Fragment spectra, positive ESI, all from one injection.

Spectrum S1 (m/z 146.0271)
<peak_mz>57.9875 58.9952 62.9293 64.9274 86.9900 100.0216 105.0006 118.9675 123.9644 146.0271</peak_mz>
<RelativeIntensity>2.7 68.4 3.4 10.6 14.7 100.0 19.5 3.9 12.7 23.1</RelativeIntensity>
<annotation>"" "C2H3S+ loss of C3H5NO2" "" "" "C3H3OS+ loss of C2H5NO" "C4H6NS+ loss of CH2O2" "C3H5O2S+ loss of C2H3N" "" "" "C5H8NO2S+ (precursor)"</annotation>
Interpretation: Composition C5H8NO2S+; not identified further. Class: Carboxylic acids and derivatives. Confidence 1.00. tR 5.6 min. Energy setting: 57.

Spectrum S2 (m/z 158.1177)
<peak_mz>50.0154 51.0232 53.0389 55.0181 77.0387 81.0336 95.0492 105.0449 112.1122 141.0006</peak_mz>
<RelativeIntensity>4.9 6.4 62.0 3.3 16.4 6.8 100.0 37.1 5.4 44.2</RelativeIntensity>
<annotation>"" "C4H3+ loss of C4H13NO2" "C4H5+ loss of C4H11NO2" "" "C6H5+ loss of C2H11NO2" "C5H5O+ loss of C3H11NO" "C6H7O+ loss of C2H9NO" "" "C7H14N+ loss of CH2O2" ""</annotation>
Interpretation: Composition C8H16NO2+; not identified further. Confidence 0.98. tR 5.6 min. Energy setting: 57.

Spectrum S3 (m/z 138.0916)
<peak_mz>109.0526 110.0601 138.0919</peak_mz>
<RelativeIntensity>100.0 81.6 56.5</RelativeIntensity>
<annotation>"C6H7NO+•" "C6H8NO+ loss of C2H4" "C8H12NO+ (precursor)"</annotation>
Interpretation: C8H12NO+; most likely C8H11NO as [M+H]+. No structure assigned. Confidence 0.99. tR 5.7 min. Energy setting: 57.
Chance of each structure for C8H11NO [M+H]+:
4-(ethylamino)phenol, CCNc1ccc(O)cc1: 10%
not listed: 90%

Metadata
Study organism: Eggerthella lenta
Mass spectrometer: Thermo Q Exactive HF hybrid Orbitrap
Run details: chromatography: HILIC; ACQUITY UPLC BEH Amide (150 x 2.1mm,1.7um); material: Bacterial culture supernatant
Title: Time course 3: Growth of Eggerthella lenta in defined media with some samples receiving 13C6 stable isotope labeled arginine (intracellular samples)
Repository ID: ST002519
